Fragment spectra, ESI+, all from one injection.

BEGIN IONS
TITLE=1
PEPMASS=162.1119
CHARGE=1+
162.1121 100 C7H16NO3+ (precursor)
103.0383 10 C4H7O3+
102.0911 24 C5H12NO+
85.0278 7 C4H5O2+
60.0822 7
60.0470 7
58.0672 2
57.0388 1
END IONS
The ion is C7H16NO3+. Confidence 0.99. Elutes at 20 s.

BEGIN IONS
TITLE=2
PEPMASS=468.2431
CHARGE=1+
468.2424 62 C20H38NO11+ (precursor)
451.2198 56
451.1660 16
433.2073 100 C20H33O10+
395.1025 6
389.1783 13 C18H29O9+
345.1524 6
323.1703 12 C14H27O8+
261.1340 11 C12H21O6+
235.1184 6 C10H19O6+
217.1053 61
199.0977 4
173.0805 36 C8H13O4+
155.0696 28 C8H11O3+
111.0444 6 C6H7O2+
END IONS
Ion C20H38NO11+, likely [M+NH4]+ of C20H34O11; structure open. Likely class: Carboxylic acids and derivatives. Confidence 0.92. Elutes at 20 s.
Ranked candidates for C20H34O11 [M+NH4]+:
- O=C(O)CCCCC(=O)OCCOCCOC(=O)CCCCC(=O)OCCOCCO (in silico): 0.11
- other: 0.89

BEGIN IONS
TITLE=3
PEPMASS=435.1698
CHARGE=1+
435.1696 100 C19H33O7P2+ (precursor)
417.1595 4 C19H31O6P2+
379.1205 6
379.1003 11
374.9275 4
229.0267 3
229.0031 50 C5H11O6P2+
183.0423 24
165.0314 13 C5H10O4P+
159.0200 4 C6H8O3P+
147.0322 3
147.0198 3 C5H8O3P+
135.0194 3 C4H8O3P+
117.0123 7
END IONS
Ion C19H33O7P2+, likely [M+H]+ of C19H32O7P2; structure open. Likely class: Benzene and substituted derivatives. Confidence 0.91. Elutes at 115 s.
Ranked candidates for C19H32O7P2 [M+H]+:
- CC(C)(C)c1ccc(OP2OCC(CO)(COP(O)O)CO2)c(C(C)(C)C)c1 (in silico): 0.20
- other: 0.80

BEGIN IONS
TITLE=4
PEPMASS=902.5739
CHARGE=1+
885.5640 12
885.5324 10
753.5329 6
752.5155 4
625.5181 100
341.2971 5
339.2900 4 C21H39O3+
END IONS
phosphatidylinositol; PI 38:5; C47H81O13P; [M+NH4]+. Elutes at 332 s.

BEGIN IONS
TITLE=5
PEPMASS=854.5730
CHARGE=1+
837.5471 12 C43H82O13P+
577.5148 100
END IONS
phosphatidylinositol; PI 34:1; C43H81O13P; [M+NH4]+. Elutes at 343 s.

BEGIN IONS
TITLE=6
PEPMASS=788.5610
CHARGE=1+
788.5525 100 C46H79NO7P+ (precursor)
770.5595 1
730.5826 1
730.5377 2
730.5113 1
729.4965 1
729.4708 2
603.5716 2 C40H75O3+
603.5271 12
602.5110 1
513.3336 1 C28H50O6P+
401.2158 1
219.1733 1 C15H23O+
184.0955 1
184.0738 13 C5H15NO4P+
END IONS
[M+H]+ of PC O-38:8, C46H78NO7P (rule-based lipid annotation). Elutes at 344 s.

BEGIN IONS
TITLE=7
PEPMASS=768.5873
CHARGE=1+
751.5390 14
579.5258 100
578.5201 23
577.5176 17 C37H69O4+
184.0728 71 C5H15NO4P+
END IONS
ether phosphatidylcholine; PC O-36:4; C44H82NO7P; [M+H]+. Elutes at 354 s.

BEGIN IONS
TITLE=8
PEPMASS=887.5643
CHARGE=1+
887.5605 44 C47H84O13P+ (precursor)
627.5338 100 C41H71O4+
341.3034 12 C21H41O3+
END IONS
Ion C47H84O13P+, likely [M+H]+ of C47H83O13P; structure open. Likely class: Glycerophospholipids. Confidence 1.00. Elutes at 355 s.

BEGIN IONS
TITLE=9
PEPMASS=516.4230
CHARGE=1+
383.3122 9
355.3181 4
355.2852 100 C21H39O4+
354.1709 5
327.2521 57 C19H35O4+
299.2218 6 C17H31O4+
127.1124 7 C8H15O+
57.0732 5
END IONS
Ion C29H58NO6+, likely [M+NH4]+ of C29H54O6; structure open. Likely class: Glycerolipids. Confidence 0.99. Elutes at 359 s.

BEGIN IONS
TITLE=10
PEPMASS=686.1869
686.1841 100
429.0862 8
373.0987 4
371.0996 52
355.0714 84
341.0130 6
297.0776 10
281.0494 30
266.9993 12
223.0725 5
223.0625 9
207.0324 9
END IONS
Not annotated. Elutes at 369 s.

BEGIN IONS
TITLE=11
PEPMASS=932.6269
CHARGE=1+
932.6196 14 C49H91NO13P+ (precursor)
915.5961 18 C49H88O13P+
655.5638 100 C43H75O4+
END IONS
Ion C49H91NO13P+, likely [M+NH4]+ of C49H87O13P; structure open. Likely class: Glycerophospholipids. Confidence 1.00. Elutes at 381 s.

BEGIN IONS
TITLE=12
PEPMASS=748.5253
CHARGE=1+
748.5306 100 C43H75NO7P+ (precursor)
730.5153 1 C43H73NO6P+
607.5073 12 C41H67O3+
579.5320 1 C37H71O4+
482.2653 2 C25H41NO6P+
390.2769 14
388.2612 6
361.2735 8 C23H37O3+
359.2590 22 C23H35O3+
292.2993 1 C20H38N+
184.0722 2 C5H15NO4P+
END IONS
The ion is C43H75NO7P+. Likely class: Glycerophospholipids. Confidence 1.00. Elutes at 383 s.

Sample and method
Organism or sample type: Homo sapiens
Material: plasma
Data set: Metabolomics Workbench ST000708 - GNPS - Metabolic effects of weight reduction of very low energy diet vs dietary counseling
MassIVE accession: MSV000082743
